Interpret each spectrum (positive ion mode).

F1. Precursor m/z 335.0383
**Vs over 60%** 153.0179 [C7H5O4+ (loss of C8H6O5)]
**S 25 to 60%** 271.0230
**M 5 to 25%** 97.0278 [C5H5O2+] 125.0232 [C6H5O3+] 154.0213 181.0129 [C8H5O5+ (loss of C7H6O4)] 187.0384 [C11H7O3+ (loss of C4H4O6)] 215.0341 [C12H7O4+ (loss of C3H4O5)] 243.0272 [C13H7O5+ (loss of C2H4O4)] 317.0289 [C15H9O8+ (loss of H2O)]
Interpretation: Ion formula C15H11O9+; adduct and structure open. RT = 6.3 min

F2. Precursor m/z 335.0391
**Vs over 60%** 153.0184 [C7H5O4+ (loss of C8H6O5)]
**S 25 to 60%** 215.0328 [C12H7O4+ (loss of C3H4O5)] 271.0230
**M 5 to 25%** 69.0343 [C4H5O+] 97.0287 [C5H5O2+] 125.0223 [C6H5O3+] 127.0368 187.0397 [C11H7O3+ (loss of C4H4O6)] 243.0320 317.0292 [C15H9O8+ (loss of H2O)]
Interpretation: Ion C15H11O9+, likely [M+H]+ of C15H10O9; structure open. RT = 6.3 min

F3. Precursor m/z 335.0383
**Vs over 60%** 153.0176 [C7H5O4+ (loss of C8H6O5)]
**S 25 to 60%** 271.0237
**M 5 to 25%** 97.0279 [C5H5O2+] 125.0233 [C6H5O3+] 127.0388 181.0129 [C8H5O5+ (loss of C7H6O4)] 187.0392 [C11H7O3+ (loss of C4H4O6)] 215.0336 [C12H7O4+ (loss of C3H4O5)] 317.0285 [C15H9O8+ (loss of H2O)]
**W up to 5%** 272.0283
Interpretation: Ion C15H11O9+, likely [M+H]+ of C15H10O9; structure open. RT = 6.3 min

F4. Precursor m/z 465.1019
**Vs over 60%** 303.0497 [C15H11O7+ (loss of C6H10O5)]
**M 5 to 25%** 85.0284 [C4H5O2+] 97.0268 304.0525
**W up to 5%** 61.0285 109.0263 145.0499 229.0501 [C13H9O4+] 257.0478 305.0537
Interpretation: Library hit: Hyperoside; C21H20O12; [M+H]+; O=c1c(OC2OC(CO)C(O)C(O)C2O)c(-c2ccc(O)c(O)c2)oc2cc(O)cc(O)c12. Ambiguous: Isoquercitroside (O=c1c(OC2OC(C(O)CO)C(O)C2O)c(-c2ccc(O)c(O)c2)oc2cc(O)cc(O)c12) fits too. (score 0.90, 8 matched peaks). RT = 7.1 min

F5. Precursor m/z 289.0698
**Vs over 60%** 123.0439 [C7H7O2+ (loss of C8H6O4)] 135.0432 [C8H7O2+ (loss of C7H6O4)]
**M 5 to 25%** 103.0533 [C8H7+ (loss of C7H6O6)] 115.0540 [C9H7+ (loss of C6H6O6)] 128.0612 [C10H8+•] 137.0237 [C7H5O3+ (loss of C8H8O3)] 138.0260 138.9646 139.0369 163.0399
Interpretation: Ion formula C15H13O6+; adduct and structure open. May be an in-source fragment. RT = 6.7 min

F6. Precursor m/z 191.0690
**Vs over 60%** 176.0463 [C10H8O3+•] 191.0694 [C11H11O3+ precursor]
**S 25 to 60%** 102.0465 [C8H6+•] 145.0644 [C10H9O+ (loss of CH2O2)] 147.0442 [C9H7O2+ (loss of C2H4O)] 173.0599 [C11H9O2+ (loss of H2O)]
**M 5 to 25%** 91.0540 [C7H7+ (loss of C4H4O3)] 115.0537 [C9H7+ (loss of C2H4O3)] 155.0601 163.0746 [C10H11O2+ (loss of CO)]
Interpretation: Ion formula C11H11O3+; adduct and structure open. RT = 6.3 min

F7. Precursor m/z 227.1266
**Vs over 60%** 85.0646 [C5H9O+ (loss of C7H10O3)] 91.0542 [C7H7+ (loss of C5H12O4)] 149.0961 [C10H13O+ (loss of C2H6O3)]
**S 25 to 60%** 79.0541 [C6H7+ (loss of C6H12O4)] 105.0702 [C8H9+ (loss of C4H10O4)] 107.0849 [C8H11+ (loss of C4H8O4)] 131.0849 [C10H11+ (loss of C2H8O4)] 167.1080 191.1071 [C12H15O2+ (loss of 2 H2O)] 209.1174 [C12H17O3+ (loss of H2O)]
Interpretation: Ion formula C12H19O4+; adduct and structure open. Likely class: Fatty Acyls. RT = 5.5 min

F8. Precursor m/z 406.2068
**Vs over 60%** 209.1164 [C12H17O3+ (loss of C6H15NO6)] 227.1278 [C12H19O4+ (loss of C6H13NO5)]
**S 25 to 60%** 85.0647 [C5H9O+] 107.0850 [C8H11+] 149.0959 [C10H13O+] 167.1088 191.1047
**M 5 to 25%** 85.0287 [C4H5O2+] 131.0865 228.1310
Interpretation: [M+NH4]+ of C18H28O9. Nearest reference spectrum 12:4+3O fatty acyl hexoside, O=C(O)CC1CCC(=O)C1CC=CCCOC1OC(CO)C(O)C(O)C1O; the fit is partial, so an isomer is as likely. RT = 5.5 min

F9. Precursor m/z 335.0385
**Vs over 60%** 153.0180 [C7H5O4+ (loss of C8H6O5)]
**S 25 to 60%** 271.0242 317.0278 [C15H9O8+ (loss of H2O)]
**M 5 to 25%** 97.0292 [C5H5O2+] 125.0236 [C6H5O3+] 181.0130 [C8H5O5+ (loss of C7H6O4)] 187.0381 [C11H7O3+ (loss of C4H4O6)] 215.0334 [C12H7O4+ (loss of C3H4O5)] 243.0306 272.0270
Interpretation: Ion C15H11O9+, likely [M+H]+ of C15H10O9; structure open. RT = 6.6 min

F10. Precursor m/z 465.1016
**Vs over 60%** 303.0497 [C15H11O7+ (loss of C6H10O5)]
**M 5 to 25%** 85.0284 [C4H5O2+] 153.0160 304.0524
**W up to 5%** 127.0372 137.0219 145.0503 201.0552 [C12H9O3+] 229.0472 285.0437 [C8H13O11+ (loss of C13H8O)]
Interpretation: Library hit: Hyperoside; C21H20O12; [M+H]+; O=c1c(OC2OC(CO)C(O)C(O)C2O)c(-c2ccc(O)c(O)c2)oc2cc(O)cc(O)c12. Could also be Isoquercitroside (O=c1c(OC2OC(C(O)CO)C(O)C2O)c(-c2ccc(O)c(O)c2)oc2cc(O)cc(O)c12). Belongs to Flavonoids. RT = 7.0 min

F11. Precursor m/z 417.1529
**Vs over 60%** 167.0694 [C9H11O3+]
**S 25 to 60%** 417.1534 [C22H25O8+ precursor]
**M 5 to 25%** 117.0685 122.0350 145.0649 [C10H9O+] 155.0590 168.0738 181.0501 [C9H9O4+] 233.0805 [C13H13O4+ (loss of C9H12O4)] 387.1461
Interpretation: Ion formula C22H25O8+; adduct and structure open. RT = 6.7 min.
Chance of each structure for C22H26O9 [M+H-H2O]+: Ciwujiatone, COc1cc(C(=O)C2COC(c3cc(OC)c(O)c(OC)c3)C2CO)cc(OC)c1O: 33%; other: 67%

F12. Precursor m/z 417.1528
**Vs over 60%** 167.0697 [C9H11O3+]
**S 25 to 60%** 417.1537 [C22H25O8+ precursor]
**M 5 to 25%** 117.0701 [C9H9+] 123.0433 [C7H7O2+] 145.0628 168.0730 173.0593 [C11H9O2+] 181.0491 [C9H9O4+] 233.0795 [C13H13O4+ (loss of C9H12O4)] 387.1444 [C21H23O7+ (loss of CH2O)]
Interpretation: Ion formula C22H25O8+; adduct and structure open. Likely class: Furanoid lignans. RT = 6.5 min.
Chance of each structure for C22H26O9 [M+H-H2O]+: Ciwujiatone, COc1cc(C(=O)C2COC(c3cc(OC)c(O)c(OC)c3)C2CO)cc(OC)c1O: 34%; other: 66%

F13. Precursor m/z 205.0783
**Vs over 60%** 163.0325 [C8H7N2S+ (loss of C3H6)] 164.0397 [C8H8N2S+•]
**S 25 to 60%** 131.0599 [C8H7N2+ (loss of C3H6S)]
**M 5 to 25%** 77.0381 [C6H5+ (loss of C5H8N2S)] 79.0538 [C6H7+ (loss of C5H6N2S)] 104.0493 [C7H6N+ (loss of C4H7NS)] 104.0683 106.0645 [C7H8N+ (loss of C4H5NS)] 149.0479 205.0800 [C11H13N2S+ precursor]
Interpretation: Ion C11H13N2S+, likely [M+H]+ of C11H12N2S; structure open. RT = 6.5 min.
Chance of each structure for C11H12N2S [M+H]+: 6-methyl-2-prop-2-enylsulfanyl-1H-benzimidazole, C=CCSc1nc2ccc(C)cc2[nH]1: 38%; 4-methyl-2-prop-2-enylsulfanyl-1H-benzimidazole, C=CCSc1nc2c(C)cccc2[nH]1: 4%; other: 58%

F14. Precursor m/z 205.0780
**Vs over 60%** 164.0395 [C8H8N2S+•]
**S 25 to 60%** 106.0646 [C7H8N+ (loss of C4H5NS)] 163.0325 [C8H7N2S+ (loss of C3H6)]
**M 5 to 25%** 104.0485 [C7H6N+ (loss of C4H7NS)] 131.0595 [C8H7N2+ (loss of C3H6S)] 136.0211 [C7H6NS+ (loss of C4H7N)] 165.0443 205.0797 [C11H13N2S+ precursor]
**W up to 5%** 107.0670 132.0668
Interpretation: Ion C11H13N2S+, likely [M+H]+ of C11H12N2S; structure open. RT = 6.6 min.
Chance of each structure for C11H12N2S [M+H]+: 6-methyl-2-prop-2-enylsulfanyl-1H-benzimidazole, C=CCSc1nc2ccc(C)cc2[nH]1: 38%; 4-methyl-2-prop-2-enylsulfanyl-1H-benzimidazole, C=CCSc1nc2c(C)cccc2[nH]1: 4%; other: 58%

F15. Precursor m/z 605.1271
**Vs over 60%** 139.0397 [C7H7O3+] 301.0707 [C16H13O6+]
**S 25 to 60%** 123.0433 [C7H7O2+] 163.0379 [C9H7O3+]
**M 5 to 25%** 147.0457 153.0167 271.0657 273.0769 [C15H13O5+] 284.0646 302.0774 [C16H14O6+•]
Interpretation: Ion C31H25O13+, likely [M+H]+ of C31H24O13; structure open. RT = 6.1 min

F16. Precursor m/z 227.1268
**Vs over 60%** 79.0536 [C6H7+ (loss of C6H12O4)] 85.0647 [C5H9O+ (loss of C7H10O3)] 91.0535 [C7H7+ (loss of C5H12O4)] 131.0845 [C10H11+ (loss of C2H8O4)] 149.0960 [C10H13O+ (loss of C2H6O3)] 191.1062 [C12H15O2+ (loss of 2 H2O)]
**S 25 to 60%** 93.0697 [C7H9+ (loss of C5H10O4)] 107.0845 [C8H11+ (loss of C4H8O4)] 167.1062 [C10H15O2+ (loss of C2H4O2)] 209.1166 [C12H17O3+ (loss of H2O)]
Interpretation: Ion formula C12H19O4+; adduct and structure open. Likely class: Fatty Acyls. RT = 5.5 min

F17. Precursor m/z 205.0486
**Vs over 60%** 205.0492 [C11H9O4+ precursor]
**S 25 to 60%** 103.0542 [C8H7+ (loss of C3H2O4)] 177.0535 [C10H9O3+ (loss of CO)]
**M 5 to 25%** 77.0386 [C6H5+ (loss of C5H4O4)] 95.0483 102.0463 [C8H6+•] 105.0452 137.0216 178.0569 187.0367
Interpretation: Ion formula C11H9O4+; adduct and structure open. RT = 6.9 min

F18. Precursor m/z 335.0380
**Vs over 60%** 153.0182 [C7H5O4+ (loss of C8H6O5)]
**S 25 to 60%** 187.0395 [C11H7O3+ (loss of C4H4O6)] 271.0222 317.0285 [C15H9O8+ (loss of H2O)]
**M 5 to 25%** 97.0270 125.0215 137.0239 [C7H5O3+ (loss of C8H6O6)] 187.0005 215.0317 272.0313 [C14H8O6+•]
Interpretation: Ion C15H11O9+, likely [M+H]+ of C15H10O9; structure open. RT = 6.3 min

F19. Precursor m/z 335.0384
**Vs over 60%** 153.0178 [C7H5O4+ (loss of C8H6O5)]
**S 25 to 60%** 215.0334 [C12H7O4+ (loss of C3H4O5)] 271.0236
**M 5 to 25%** 97.0283 [C5H5O2+] 125.0235 [C6H5O3+] 127.0390 154.0221 187.0389 [C11H7O3+ (loss of C4H4O6)] 243.0285 [C13H7O5+ (loss of C2H4O4)] 317.0288 [C15H9O8+ (loss of H2O)]
Interpretation: Ion C15H11O9+, likely [M+H]+ of C15H10O9; structure open. RT = 6.4 min

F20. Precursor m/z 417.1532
**Vs over 60%** 167.0703 [C9H11O3+]
**S 25 to 60%** 417.1538 [C22H25O8+ precursor]
**M 5 to 25%** 117.0685 123.0436 [C7H7O2+] 168.0736 173.0610 181.0487 [C9H9O4+] 233.0816 [C13H13O4+ (loss of C9H12O4)] 235.0989 387.1450 [C21H23O7+ (loss of CH2O)]
Interpretation: Ion formula C22H25O8+; adduct and structure open. RT = 6.5 min.
Chance of each structure for C22H26O9 [M+H-H2O]+: Ciwujiatone, COc1cc(C(=O)C2COC(c3cc(OC)c(O)c(OC)c3)C2CO)cc(OC)c1O: 34%; other: 66%

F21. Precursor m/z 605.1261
**Vs over 60%** 139.0389 [C7H7O3+] 301.0701 [C16H13O6+]
**S 25 to 60%** 283.0595 [C16H11O5+]
**M 5 to 25%** 123.0440 [C7H7O2+] 140.0409 163.0404 255.0638 [C15H11O4+] 273.0764 [C15H13O5+] 295.0590 [C17H11O5+] 435.1060 [C24H19O8+ (loss of C7H6O5)]
Interpretation: Ion C31H25O13+, likely [M+H]+ of C31H24O13; structure open. RT = 6.1 min

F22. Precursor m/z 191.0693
**Vs over 60%** 176.0465 [C10H8O3+•]
**S 25 to 60%** 145.0646 [C10H9O+ (loss of CH2O2)] 147.0430 [C9H7O2+ (loss of C2H4O)] 191.0689 [C11H11O3+ precursor]
**M 5 to 25%** 91.0551 102.0466 [C8H6+•] 115.0536 [C9H7+ (loss of C2H4O3)] 117.0702 [C9H9+ (loss of C2H2O3)] 163.0746 [C10H11O2+ (loss of CO)] 173.0591 [C11H9O2+ (loss of H2O)]
Interpretation: Ion formula C11H11O3+; adduct and structure open. RT = 6.3 min

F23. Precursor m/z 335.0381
**Vs over 60%** 153.0178 [C7H5O4+ (loss of C8H6O5)]
**S 25 to 60%** 215.0341 [C12H7O4+ (loss of C3H4O5)] 271.0233
**M 5 to 25%** 97.0277 [C5H5O2+] 125.0220 181.0114 187.0387 [C11H7O3+ (loss of C4H4O6)] 272.0272 317.0285 [C15H9O8+ (loss of H2O)]
**W up to 5%** 318.0371
Interpretation: Ion C15H11O9+, likely [M+H]+ of C15H10O9; structure open. RT = 6.3 min

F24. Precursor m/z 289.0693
**Vs over 60%** 123.0432 [C7H7O2+ (loss of C8H6O4)] 135.0439 [C8H7O2+ (loss of C7H6O4)]
**S 25 to 60%** 111.0444 [C6H7O2+ (loss of C9H6O4)] 139.0379 [C7H7O3+ (loss of C8H6O3)] 153.0187 [C7H5O4+ (loss of C8H8O2)]
**M 5 to 25%** 81.0333 [C5H5O+] 103.0558 117.0396 127.0391 [C6H7O3+ (loss of C9H6O3)] 151.0369
Interpretation: Ion formula C15H13O6+; adduct and structure open. May be an in-source fragment. RT = 7.0 min

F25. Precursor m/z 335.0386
**Vs over 60%** 153.0178 [C7H5O4+ (loss of C8H6O5)]
**S 25 to 60%** 215.0340 [C12H7O4+ (loss of C3H4O5)] 271.0237
**M 5 to 25%** 68.9962 [C3HO2+] 125.0223 [C6H5O3+] 131.0484 [C9H7O+] 154.0207 187.0371 243.0284 [C13H7O5+ (loss of C2H4O4)] 317.0284 [C15H9O8+ (loss of H2O)]
Interpretation: Ion C15H11O9+, likely [M+H]+ of C15H10O9; structure open. RT = 6.3 min

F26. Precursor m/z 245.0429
**Vs over 60%** 245.0440 [C13H9O5+ precursor]
**S 25 to 60%** 115.0537 [C9H7+ (loss of C4H2O5)]
**M 5 to 25%** 89.0387 [C7H5+ (loss of C6H4O5)] 121.0282 [C7H5O2+ (loss of C6H4O3)] 143.0486 [C10H7O+ (loss of C3H2O4)] 161.0610 172.0596 189.0531 [C11H9O3+ (loss of C2O2)] 217.0489 [C12H9O4+ (loss of CO)] 218.0515
Interpretation: Ion formula C13H9O5+; adduct and structure open. May be an in-source fragment. RT = 6.8 min

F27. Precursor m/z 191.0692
**Vs over 60%** 176.0468 [C10H8O3+•] 191.0706 [C11H11O3+ precursor]
**S 25 to 60%** 102.0462 [C8H6+•] 115.0542 [C9H7+ (loss of C2H4O3)] 145.0644 [C10H9O+ (loss of CH2O2)] 147.0430 [C9H7O2+ (loss of C2H4O)] 163.0765 173.0591 [C11H9O2+ (loss of H2O)]
**M 5 to 25%** 91.0535 [C7H7+ (loss of C4H4O3)] 177.0473
Interpretation: Ion formula C11H11O3+; adduct and structure open. RT = 6.3 min

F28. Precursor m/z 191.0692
**Vs over 60%** 176.0467 [C10H8O3+•] 191.0703 [C11H11O3+ precursor]
**S 25 to 60%** 91.0537 [C7H7+ (loss of C4H4O3)] 102.0462 [C8H6+•] 145.0644 [C10H9O+ (loss of CH2O2)] 147.0440 [C9H7O2+ (loss of C2H4O)]
**M 5 to 25%** 115.0541 [C9H7+ (loss of C2H4O3)] 163.0758 [C10H11O2+ (loss of CO)] 173.0590 [C11H9O2+ (loss of H2O)] 177.0487
Interpretation: Ion formula C11H11O3+; adduct and structure open. RT = 6.3 min

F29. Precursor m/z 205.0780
**Vs over 60%** 164.0393 [C8H8N2S+•]
**S 25 to 60%** 106.0648 [C7H8N+ (loss of C4H5NS)] 163.0321 [C8H7N2S+ (loss of C3H6)]
**M 5 to 25%** 104.0494 [C7H6N+ (loss of C4H7NS)] 107.0661 131.0597 [C8H7N2+ (loss of C3H6S)] 165.0420 205.0786 [C11H13N2S+ precursor]
**W up to 5%** 77.0384 [C6H5+ (loss of C5H8N2S)] 79.0540 [C6H7+ (loss of C5H6N2S)]
Interpretation: Ion C11H13N2S+, likely [M+H]+ of C11H12N2S; structure open. RT = 6.6 min.
Chance of each structure for C11H12N2S [M+H]+: 6-methyl-2-prop-2-enylsulfanyl-1H-benzimidazole, C=CCSc1nc2ccc(C)cc2[nH]1: 38%; 4-methyl-2-prop-2-enylsulfanyl-1H-benzimidazole, C=CCSc1nc2c(C)cccc2[nH]1: 4%; other: 58%

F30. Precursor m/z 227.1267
**Vs over 60%** 67.0547 85.0647 [C5H9O+ (loss of C7H10O3)] 91.0541 [C7H7+ (loss of C5H12O4)] 131.0856 [C10H11+ (loss of C2H8O4)] 149.0957 [C10H13O+ (loss of C2H6O3)] 167.1066 [C10H15O2+ (loss of C2H4O2)]
**S 25 to 60%** 79.0544 [C6H7+ (loss of C6H12O4)] 121.1015 [C9H13+ (loss of C3H6O4)] 145.1004 [C11H13+ (loss of CH6O4)] 191.1057 [C12H15O2+ (loss of 2 H2O)]
Interpretation: Formula C12H18O4, ion [M+H]+. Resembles 12-hydroxyjasmonic acid (O=C(O)CC1CCC(=O)C1CC=CCCO) but not peak for peak; possibly an isomer. Class: Lipids and lipid-like molecules / Fatty Acyls. RT = 5.5 min

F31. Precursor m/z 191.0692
**Vs over 60%** 176.0466 [C10H8O3+•] 191.0705 [C11H11O3+ precursor]
**S 25 to 60%** 91.0539 [C7H7+ (loss of C4H4O3)] 102.0460 [C8H6+•] 145.0644 [C10H9O+ (loss of CH2O2)] 163.0749 [C10H11O2+ (loss of CO)] 173.0597 [C11H9O2+ (loss of H2O)]
**M 5 to 25%** 107.0484 [C7H7O+ (loss of C4H4O2)] 115.0533 [C9H7+ (loss of C2H4O3)] 147.0436 [C9H7O2+ (loss of C2H4O)]
Interpretation: Ion formula C11H11O3+; adduct and structure open. RT = 6.3 min

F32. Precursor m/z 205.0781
**Vs over 60%** 164.0403 [C8H8N2S+•]
**S 25 to 60%** 106.0648 [C7H8N+ (loss of C4H5NS)] 163.0318 [C8H7N2S+ (loss of C3H6)]
**M 5 to 25%** 104.0490 [C7H6N+ (loss of C4H7NS)] 105.0566 131.0603 [C8H7N2+ (loss of C3H6S)] 132.0653 136.0175 165.0436 205.0794 [C11H13N2S+ precursor]
Interpretation: Ion C11H13N2S+, likely [M+H]+ of C11H12N2S; structure open. RT = 6.5 min.
Chance of each structure for C11H12N2S [M+H]+: 6-methyl-2-prop-2-enylsulfanyl-1H-benzimidazole, C=CCSc1nc2ccc(C)cc2[nH]1: 38%; 4-methyl-2-prop-2-enylsulfanyl-1H-benzimidazole, C=CCSc1nc2c(C)cccc2[nH]1: 4%; other: 58%

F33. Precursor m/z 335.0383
**Vs over 60%** 153.0180 [C7H5O4+ (loss of C8H6O5)] 271.0243
**S 25 to 60%** 215.0334 [C12H7O4+ (loss of C3H4O5)]
**M 5 to 25%** 97.0274 [C5H5O2+] 125.0234 [C6H5O3+] 127.0390 187.0390 [C11H7O3+ (loss of C4H4O6)] 243.0285 [C13H7O5+ (loss of C2H4O4)] 272.0288 317.0266 [C15H9O8+ (loss of H2O)]
Interpretation: Ion C15H11O9+, likely [M+H]+ of C15H10O9; structure open. RT = 6.6 min

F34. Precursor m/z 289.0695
**Vs over 60%** 123.0437 [C7H7O2+ (loss of C8H6O4)] 135.0434 [C8H7O2+ (loss of C7H6O4)] 139.0390 [C7H7O3+ (loss of C8H6O3)]
**S 25 to 60%** 93.0323 [C6H5O+ (loss of C9H8O5)] 95.0488 [C6H7O+ (loss of C9H6O5)] 127.0402 153.0211 261.0728
**M 5 to 25%** 89.0357 165.0548 [C9H9O3+ (loss of C6H4O3)]
Interpretation: Ion formula C15H13O6+; adduct and structure open. May be an in-source fragment. RT = 7.0 min

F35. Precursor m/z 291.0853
**Vs over 60%** 123.0441 [C7H7O2+ (loss of C8H8O4)] 139.0384 [C7H7O3+ (loss of C8H8O3)]
**M 5 to 25%** 111.0434 [C6H7O2+ (loss of C9H8O4)] 140.0425 147.0445 [C9H7O2+ (loss of C6H8O4)] 161.0574 165.0548 [C9H9O3+ (loss of C6H6O3)] 207.0648 [C11H11O4+ (loss of C4H4O2)]
**W up to 5%** 55.0174 [C3H3O+] 93.0334 [C6H5O+ (loss of C9H10O5)]
Interpretation: C15H14O6, seen as [M+H]+. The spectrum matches epicatechin, Oc1cc(O)c2c(c1)OC(c1ccc(O)c(O)c1)C(O)C2 (MSI level 2). The spectrum does not separate it from 3`,4,4`,5,7-Pentahydroxyflavan (Oc1cc(O)c2c(c1)OC(c1ccc(O)c(O)c1)CC2O). Belongs to Phenylpropanoids and polyketides / Flavonoids. RT = 5.5 min

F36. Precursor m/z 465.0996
**Vs over 60%** 303.0491 [C15H11O7+ (loss of C6H10O5)]
**S 25 to 60%** 304.0492
**M 5 to 25%** 61.0275 [C2H5O2+] 91.0438 123.0436 [C7H7O2+] 124.0746 142.0157 191.0392 193.1086 229.0503 [C13H9O4+]
Interpretation: Ion formula C21H21O12+; adduct and structure open. Likely class: Flavonoids. RT = 7.0 min

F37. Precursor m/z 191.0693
**Vs over 60%** 176.0466 [C10H8O3+•] 191.0698 [C11H11O3+ precursor]
**S 25 to 60%** 91.0535 [C7H7+ (loss of C4H4O3)] 102.0460 [C8H6+•] 115.0539 [C9H7+ (loss of C2H4O3)] 145.0642 [C10H9O+ (loss of CH2O2)] 147.0441 [C9H7O2+ (loss of C2H4O)] 163.0743 [C10H11O2+ (loss of CO)]
**M 5 to 25%** 77.0381 [C6H5+ (loss of C5H6O3)] 173.0601 [C11H9O2+ (loss of H2O)]
Interpretation: Ion C11H11O3+, likely [M+H]+ of C11H10O3; structure open. RT = 6.3 min

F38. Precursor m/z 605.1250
**Vs over 60%** 139.0385 [C7H7O3+] 301.0701 [C16H13O6+]
**S 25 to 60%** 123.0441 [C7H7O2+] 163.0381 [C9H7O3+] 283.0607 [C16H11O5+]
**M 5 to 25%** 139.0641 140.0431 153.0206 231.0631 302.0739
Interpretation: Ion C31H25O13+, likely [M+H]+ of C31H24O13; structure open. Likely class: Flavonoids. RT = 6.1 min

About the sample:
Organism or sample type: Nepenthes x ventrata
Instrument: Bruker Daltonics maXis series
Material: leaf blade
Extract: polar (methanol buffer)
Time: 72 h
Method: concentrated injection, positive mode
Treatment: fed Drosophila melanogaster
Data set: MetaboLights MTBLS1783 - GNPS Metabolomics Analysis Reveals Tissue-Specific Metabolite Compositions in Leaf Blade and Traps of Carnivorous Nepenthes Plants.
